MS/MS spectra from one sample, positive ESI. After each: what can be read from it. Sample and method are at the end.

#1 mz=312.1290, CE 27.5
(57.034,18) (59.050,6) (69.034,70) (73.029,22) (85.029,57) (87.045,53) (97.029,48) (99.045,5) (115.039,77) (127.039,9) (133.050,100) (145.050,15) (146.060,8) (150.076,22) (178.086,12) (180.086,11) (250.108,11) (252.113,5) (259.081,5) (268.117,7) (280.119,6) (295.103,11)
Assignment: The ion is C11H22NO9+. (p = 1.00).
Peak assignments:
- 57.034: C3H5O+
- 59.050: C3H7O+
- 69.034: C4H5O+
- 73.029: C3H5O2+
- 85.029: C4H5O2+
- 87.045: C4H7O2+
- 97.029: C5H5O2+
- 99.045: C5H7O2+
- 115.039: C5H7O3+
- 127.039: C6H7O3+
- 133.050: C5H9O4+
- 145.050: C6H9O4+
- 150.076: C5H12NO4+
- 178.086: C10H12NO2+
- 180.086: C6H14NO5+
- 259.081: C11H15O7+ (2 H2O + NH3 lost)
- 295.103: C11H19O9+ (NH3 lost)

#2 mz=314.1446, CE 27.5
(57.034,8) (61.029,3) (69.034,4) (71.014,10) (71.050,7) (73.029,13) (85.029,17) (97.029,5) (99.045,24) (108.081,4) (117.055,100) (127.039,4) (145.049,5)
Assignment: C11H24NO9+; most likely C11H20O9 as [M+NH4]+. No structure assigned. (p = 0.99).
Peak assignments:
- 57.034: C3H5O+
- 69.034: C4H5O+
- 71.014: C3H3O2+
- 71.050: C4H7O+
- 73.029: C3H5O2+
- 85.029: C4H5O2+
- 97.029: C5H5O2+
- 99.045: C5H7O2+
- 117.055: C5H9O3+
- 145.049: C6H9O4+

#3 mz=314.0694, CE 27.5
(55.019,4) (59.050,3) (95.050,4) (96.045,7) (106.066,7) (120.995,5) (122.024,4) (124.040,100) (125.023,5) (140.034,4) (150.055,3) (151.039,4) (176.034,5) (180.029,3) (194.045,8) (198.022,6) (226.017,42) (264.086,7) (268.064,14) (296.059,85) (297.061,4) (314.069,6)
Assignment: C13H16NO6S+; most likely C13H15NO6S as [M+H]+. No structure assigned. (p = 0.85).
Peak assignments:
- 55.019: C3H3O+
- 95.050: C6H7O+
- 96.045: C5H6NO+
- 106.066: C7H8N+
- 120.995: C3H5O3S+
- 124.040: C6H6NO2+
- 125.023: C6H5O3+
- 140.034: C6H6NO3+
- 151.039: C8H7O3+
- 176.034: C9H6NO3+
- 194.045: C9H8NO4+
- 198.022: C8H8NO3S+
- 226.017: C9H8NO4S+ (C4H8O2 lost)
- 264.086: C13H14NO5+ (H2OS lost)
- 268.064: C12H14NO4S+ (CH2O2 lost)
- 296.059: C13H14NO5S+ (H2O lost)
- 314.069: C13H16NO6S+ (precursor)

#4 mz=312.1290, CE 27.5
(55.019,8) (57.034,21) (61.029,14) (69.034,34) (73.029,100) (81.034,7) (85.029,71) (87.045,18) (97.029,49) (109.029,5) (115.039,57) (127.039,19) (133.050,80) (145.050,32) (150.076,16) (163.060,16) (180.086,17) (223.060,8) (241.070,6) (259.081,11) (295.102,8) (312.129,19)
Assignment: C11H22NO9+; most likely C11H18O9 as [M+NH4]+. No structure assigned. (p = 0.99).
Peak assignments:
- 55.019: C3H3O+
- 57.034: C3H5O+
- 61.029: C2H5O2+
- 69.034: C4H5O+
- 73.029: C3H5O2+
- 81.034: C5H5O+
- 85.029: C4H5O2+
- 87.045: C4H7O2+
- 97.029: C5H5O2+
- 109.029: C6H5O2+
- 115.039: C5H7O3+
- 127.039: C6H7O3+
- 133.050: C5H9O4+
- 145.050: C6H9O4+
- 150.076: C5H12NO4+
- 163.060: C6H11O5+
- 180.086: C6H14NO5+
- 223.060: C11H11O5+ (H11NO4 lost)
- 312.129: C11H22NO9+ (precursor)

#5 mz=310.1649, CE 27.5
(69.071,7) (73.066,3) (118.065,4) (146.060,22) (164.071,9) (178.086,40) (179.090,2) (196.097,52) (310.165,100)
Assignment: Tentative composition C16H24NO5+. (p = 0.88).
Peak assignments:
- 69.071: C5H9+
- 73.066: C4H9O+
- 118.065: C8H8N+
- 146.060: C9H8NO+
- 164.071: C9H10NO2+
- 178.086: C10H12NO2+
- 196.097: C10H14NO3+
- 310.165: C16H24NO5+ (precursor)

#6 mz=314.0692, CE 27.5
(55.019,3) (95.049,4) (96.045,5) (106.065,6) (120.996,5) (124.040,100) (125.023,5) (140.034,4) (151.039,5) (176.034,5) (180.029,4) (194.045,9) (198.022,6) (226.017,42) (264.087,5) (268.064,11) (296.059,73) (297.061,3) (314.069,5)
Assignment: C13H16NO6S+; most likely C13H15NO6S as [M+H]+. No structure assigned. (p = 0.85).
Peak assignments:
- 96.045: C5H6NO+
- 106.065: C7H8N+
- 120.996: C3H5O3S+
- 124.040: C6H6NO2+
- 125.023: C6H5O3+
- 151.039: C8H7O3+
- 176.034: C9H6NO3+
- 194.045: C9H8NO4+
- 198.022: C8H8NO3S+
- 226.017: C9H8NO4S+ (C4H8O2 lost)
- 264.087: C13H14NO5+ (H2OS lost)
- 268.064: C12H14NO4S+ (CH2O2 lost)
- 296.059: C13H14NO5S+ (H2O lost)
- 314.069: C13H16NO6S+ (precursor)

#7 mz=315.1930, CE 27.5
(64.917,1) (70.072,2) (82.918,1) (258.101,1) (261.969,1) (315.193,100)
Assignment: Not annotated.

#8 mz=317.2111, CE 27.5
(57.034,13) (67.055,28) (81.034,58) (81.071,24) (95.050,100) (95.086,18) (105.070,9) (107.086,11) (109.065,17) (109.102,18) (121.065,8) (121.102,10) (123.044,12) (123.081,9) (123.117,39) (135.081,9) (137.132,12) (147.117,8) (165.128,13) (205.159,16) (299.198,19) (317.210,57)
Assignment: C20H29O3+; most likely C20H28O3 as [M+H]+. No structure assigned. (p = 0.93).
Peak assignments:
- 57.034: C3H5O+
- 67.055: C5H7+
- 81.034: C5H5O+
- 81.071: C6H9+
- 95.050: C6H7O+
- 95.086: C7H11+
- 105.070: C8H9+
- 107.086: C8H11+
- 109.065: C7H9O+
- 109.102: C8H13+
- 121.065: C8H9O+
- 121.102: C9H13+
- 123.044: C7H7O2+
- 123.081: C8H11O+
- 123.117: C9H15+
- 135.081: C9H11O+
- 137.132: C10H17+
- 147.117: C11H15+
- 165.128: C11H17O+
- 205.159: C14H21O+
- 317.210: C20H29O3+ (precursor)

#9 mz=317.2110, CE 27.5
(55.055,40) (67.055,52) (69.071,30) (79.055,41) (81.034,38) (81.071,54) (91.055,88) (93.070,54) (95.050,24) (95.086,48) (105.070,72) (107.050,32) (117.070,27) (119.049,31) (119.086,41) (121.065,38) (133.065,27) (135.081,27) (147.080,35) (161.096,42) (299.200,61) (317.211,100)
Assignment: The ion is C20H29O3+. (p = 1.00).
Peak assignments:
- 55.055: C4H7+
- 67.055: C5H7+
- 69.071: C5H9+
- 79.055: C6H7+
- 81.034: C5H5O+
- 81.071: C6H9+
- 91.055: C7H7+
- 93.070: C7H9+
- 95.050: C6H7O+
- 95.086: C7H11+
- 105.070: C8H9+
- 107.050: C7H7O+
- 117.070: C9H9+
- 119.049: C8H7O+
- 119.086: C9H11+
- 121.065: C8H9O+
- 133.065: C9H9O+
- 135.081: C9H11O+
- 147.080: C10H11O+
- 161.096: C11H13O+
- 317.211: C20H29O3+ (precursor)
Structure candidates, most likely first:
- prostaglandin J2, CCCCCC(O)C=CC1=C(C=CCCCCC(=O)O)CCC1=O as [M+H-H2O]+, p=0.11
- CCCCC=CC=CC1=C(C=CCCCCC(=O)O)CCC1=O as [M+H]+, p=0.09
- something else, p=0.80

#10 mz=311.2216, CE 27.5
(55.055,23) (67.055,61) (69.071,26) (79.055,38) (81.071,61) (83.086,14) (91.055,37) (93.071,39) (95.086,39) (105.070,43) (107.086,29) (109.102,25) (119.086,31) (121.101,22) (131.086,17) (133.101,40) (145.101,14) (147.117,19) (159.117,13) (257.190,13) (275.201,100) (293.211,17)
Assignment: The ion is C18H31O4+. Likely class: Fatty Acyls. (p = 1.00).
Peak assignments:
- 55.055: C4H7+
- 67.055: C5H7+
- 69.071: C5H9+
- 79.055: C6H7+
- 81.071: C6H9+
- 83.086: C6H11+
- 91.055: C7H7+
- 93.071: C7H9+
- 95.086: C7H11+
- 105.070: C8H9+
- 107.086: C8H11+
- 109.102: C8H13+
- 119.086: C9H11+
- 121.101: C9H13+
- 131.086: C10H11+
- 133.101: C10H13+
- 145.101: C11H13+
- 147.117: C11H15+
- 159.117: C12H15+
- 257.190: C18H25O+ (3 H2O lost)
- 275.201: C18H27O2+ (2 H2O lost)
- 293.211: C18H29O3+ (H2O lost)

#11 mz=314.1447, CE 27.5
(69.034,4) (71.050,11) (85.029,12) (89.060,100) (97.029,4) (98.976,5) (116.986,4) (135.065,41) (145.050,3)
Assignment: C11H24NO9+; most likely C11H20O9 as [M+NH4]+. No structure assigned. (p = 0.99).
Peak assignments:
- 69.034: C4H5O+
- 71.050: C4H7O+
- 85.029: C4H5O2+
- 89.060: C4H9O2+
- 97.029: C5H5O2+
- 135.065: C5H11O4+

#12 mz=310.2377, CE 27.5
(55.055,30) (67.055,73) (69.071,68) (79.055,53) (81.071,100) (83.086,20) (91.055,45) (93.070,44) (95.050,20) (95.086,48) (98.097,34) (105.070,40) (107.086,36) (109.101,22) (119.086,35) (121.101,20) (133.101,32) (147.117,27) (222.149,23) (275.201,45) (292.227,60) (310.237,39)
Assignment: The ion is C18H32NO3+. (p = 0.99).
Peak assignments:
- 55.055: C4H7+
- 67.055: C5H7+
- 69.071: C5H9+
- 79.055: C6H7+
- 81.071: C6H9+
- 83.086: C6H11+
- 91.055: C7H7+
- 93.070: C7H9+
- 95.050: C6H7O+
- 95.086: C7H11+
- 98.097: C6H12N+
- 105.070: C8H9+
- 107.086: C8H11+
- 109.101: C8H13+
- 119.086: C9H11+
- 121.101: C9H13+
- 133.101: C10H13+
- 147.117: C11H15+
- 222.149: C13H20NO2+ (C5H12O lost)
- 275.201: C18H27O2+ (H2O + NH3 lost)
- 292.227: C18H30NO2+ (H2O lost)
- 310.237: C18H32NO3+ (precursor)

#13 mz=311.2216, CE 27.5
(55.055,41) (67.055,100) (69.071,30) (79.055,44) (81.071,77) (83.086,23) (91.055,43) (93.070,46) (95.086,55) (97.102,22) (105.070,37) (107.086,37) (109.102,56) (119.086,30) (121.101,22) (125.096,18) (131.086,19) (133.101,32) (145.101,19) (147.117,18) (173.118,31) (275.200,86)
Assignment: The ion is C18H31O4+. (p = 1.00).
Peak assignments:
- 55.055: C4H7+
- 67.055: C5H7+
- 69.071: C5H9+
- 79.055: C6H7+
- 81.071: C6H9+
- 83.086: C6H11+
- 91.055: C7H7+
- 93.070: C7H9+
- 95.086: C7H11+
- 97.102: C7H13+
- 105.070: C8H9+
- 107.086: C8H11+
- 109.102: C8H13+
- 119.086: C9H11+
- 121.101: C9H13+
- 125.096: C8H13O+
- 131.086: C10H11+
- 133.101: C10H13+
- 145.101: C11H13+
- 147.117: C11H15+
- 173.118: C9H17O3+
- 275.200: C18H27O2+ (2 H2O lost)

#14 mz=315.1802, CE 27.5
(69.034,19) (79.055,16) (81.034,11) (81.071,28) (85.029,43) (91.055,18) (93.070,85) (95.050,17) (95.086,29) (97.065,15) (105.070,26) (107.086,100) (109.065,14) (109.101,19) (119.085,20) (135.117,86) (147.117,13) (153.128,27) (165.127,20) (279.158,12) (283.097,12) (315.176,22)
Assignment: The ion is C16H27O6+. (p = 0.99).
Peak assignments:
- 69.034: C4H5O+
- 79.055: C6H7+
- 81.034: C5H5O+
- 81.071: C6H9+
- 85.029: C4H5O2+
- 91.055: C7H7+
- 93.070: C7H9+
- 95.050: C6H7O+
- 95.086: C7H11+
- 97.065: C6H9O+
- 105.070: C8H9+
- 107.086: C8H11+
- 109.065: C7H9O+
- 109.101: C8H13+
- 119.085: C9H11+
- 135.117: C10H15+
- 147.117: C11H15+
- 153.128: C10H17O+
- 165.127: C11H17O+

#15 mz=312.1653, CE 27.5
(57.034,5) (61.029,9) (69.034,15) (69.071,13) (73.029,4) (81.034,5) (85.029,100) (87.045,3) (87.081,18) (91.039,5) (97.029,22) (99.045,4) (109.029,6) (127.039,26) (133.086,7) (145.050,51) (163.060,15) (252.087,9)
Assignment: C12H26NO8+; most likely C12H22O8 as [M+NH4]+. No structure assigned. (p = 0.97).
Peak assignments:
- 57.034: C3H5O+
- 61.029: C2H5O2+
- 69.034: C4H5O+
- 69.071: C5H9+
- 81.034: C5H5O+
- 85.029: C4H5O2+
- 87.081: C5H11O+
- 91.039: C3H7O3+
- 97.029: C5H5O2+
- 109.029: C6H5O2+
- 127.039: C6H7O3+
- 133.086: C6H13O3+
- 145.050: C6H9O4+
- 163.060: C6H11O5+

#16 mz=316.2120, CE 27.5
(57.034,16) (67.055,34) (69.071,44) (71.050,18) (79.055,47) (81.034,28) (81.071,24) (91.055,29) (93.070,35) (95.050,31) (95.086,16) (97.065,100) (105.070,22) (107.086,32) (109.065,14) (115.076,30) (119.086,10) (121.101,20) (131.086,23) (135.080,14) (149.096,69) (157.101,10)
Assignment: C16H30NO5+; most likely C16H26O5 as [M+NH4]+. No structure assigned. (p = 1.00).
Peak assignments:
- 57.034: C3H5O+
- 67.055: C5H7+
- 69.071: C5H9+
- 71.050: C4H7O+
- 79.055: C6H7+
- 81.034: C5H5O+
- 81.071: C6H9+
- 91.055: C7H7+
- 93.070: C7H9+
- 95.050: C6H7O+
- 95.086: C7H11+
- 97.065: C6H9O+
- 105.070: C8H9+
- 107.086: C8H11+
- 109.065: C7H9O+
- 115.076: C6H11O2+
- 119.086: C9H11+
- 121.101: C9H13+
- 131.086: C10H11+
- 135.080: C9H11O+
- 149.096: C10H13O+
- 157.101: C12H13+

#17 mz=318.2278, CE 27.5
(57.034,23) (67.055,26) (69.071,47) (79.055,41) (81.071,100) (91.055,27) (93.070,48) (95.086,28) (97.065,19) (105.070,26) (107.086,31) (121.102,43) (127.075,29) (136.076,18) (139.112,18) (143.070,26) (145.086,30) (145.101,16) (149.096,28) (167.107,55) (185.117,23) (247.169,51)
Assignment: C16H32NO5+; most likely C16H28O5 as [M+NH4]+. No structure assigned. (p = 0.97).
Peak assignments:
- 57.034: C3H5O+
- 67.055: C5H7+
- 69.071: C5H9+
- 79.055: C6H7+
- 81.071: C6H9+
- 91.055: C7H7+
- 93.070: C7H9+
- 95.086: C7H11+
- 97.065: C6H9O+
- 105.070: C8H9+
- 107.086: C8H11+
- 121.102: C9H13+
- 127.075: C7H11O2+
- 139.112: C9H15O+
- 143.070: C7H11O3+
- 145.086: C7H13O3+
- 145.101: C11H13+
- 149.096: C10H13O+
- 167.107: C10H15O2+
- 185.117: C10H17O3+
- 247.169: C16H23O2+ (H9NO3 lost)

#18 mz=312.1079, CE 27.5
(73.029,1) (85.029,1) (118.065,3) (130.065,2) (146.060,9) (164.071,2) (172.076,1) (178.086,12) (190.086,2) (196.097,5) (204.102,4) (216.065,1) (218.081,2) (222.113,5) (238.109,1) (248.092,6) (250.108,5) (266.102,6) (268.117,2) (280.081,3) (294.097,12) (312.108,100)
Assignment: C14H18NO7+; most likely C14H17NO7 as [M+H]+. No structure assigned. (p = 0.94).
Peak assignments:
- 73.029: C3H5O2+
- 85.029: C4H5O2+
- 118.065: C8H8N+
- 130.065: C9H8N+
- 146.060: C9H8NO+
- 164.071: C9H10NO2+
- 172.076: C11H10NO+
- 178.086: C10H12NO2+
- 190.086: C11H12NO2+
- 196.097: C10H14NO3+
- 204.102: C12H14NO2+
- 216.065: C12H10NO3+ (C2H8O4 lost)
- 218.081: C12H12NO3+ (C2H6O4 lost)
- 222.113: C12H16NO3+ (C2H2O4 lost)
- 248.092: C13H14NO4+ (CH2O2 + H2O lost)
- 250.108: C13H16NO4+ (CH2O3 lost)
- 266.102: C13H16NO5+ (CH2O2 lost)
- 280.081: C13H14NO6+ (CH4O lost)
- 294.097: C14H16NO6+ (H2O lost)
- 312.108: C14H18NO7+ (precursor)

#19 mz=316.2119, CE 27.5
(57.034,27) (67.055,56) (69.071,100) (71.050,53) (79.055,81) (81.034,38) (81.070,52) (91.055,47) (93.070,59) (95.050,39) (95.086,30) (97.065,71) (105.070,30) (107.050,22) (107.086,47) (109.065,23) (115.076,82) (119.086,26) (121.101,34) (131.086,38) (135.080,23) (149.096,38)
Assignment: C16H30NO5+; most likely C16H26O5 as [M+NH4]+. No structure assigned. (p = 1.00).
Peak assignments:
- 57.034: C3H5O+
- 67.055: C5H7+
- 69.071: C5H9+
- 71.050: C4H7O+
- 79.055: C6H7+
- 81.034: C5H5O+
- 81.070: C6H9+
- 91.055: C7H7+
- 93.070: C7H9+
- 95.050: C6H7O+
- 95.086: C7H11+
- 97.065: C6H9O+
- 105.070: C8H9+
- 107.050: C7H7O+
- 107.086: C8H11+
- 109.065: C7H9O+
- 115.076: C6H11O2+
- 119.086: C9H11+
- 121.101: C9H13+
- 131.086: C10H11+
- 135.080: C9H11O+
- 149.096: C10H13O+

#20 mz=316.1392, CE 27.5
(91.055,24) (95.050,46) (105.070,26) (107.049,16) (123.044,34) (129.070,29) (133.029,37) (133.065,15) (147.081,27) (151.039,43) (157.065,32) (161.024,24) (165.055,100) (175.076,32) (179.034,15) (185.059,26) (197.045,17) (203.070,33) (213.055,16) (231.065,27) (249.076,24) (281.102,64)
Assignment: C14H22NO7+; most likely C14H18O7 as [M+NH4]+. No structure assigned. (p = 0.99).
Peak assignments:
- 91.055: C7H7+
- 95.050: C6H7O+
- 105.070: C8H9+
- 107.049: C7H7O+
- 123.044: C7H7O2+
- 129.070: C10H9+
- 133.029: C8H5O2+
- 133.065: C9H9O+
- 147.081: C10H11O+
- 151.039: C8H7O3+
- 157.065: C11H9O+
- 161.024: C9H5O3+
- 165.055: C9H9O3+
- 175.076: C11H11O2+
- 185.059: C12H9O2+
- 197.045: C9H9O5+
- 203.070: C12H11O3+
- 213.055: C13H9O3+
- 231.065: C13H11O4+ (CH11NO3 lost)
- 249.076: C13H13O5+ (CH9NO2 lost)
- 281.102: C14H17O6+ (H2O + NH3 lost)
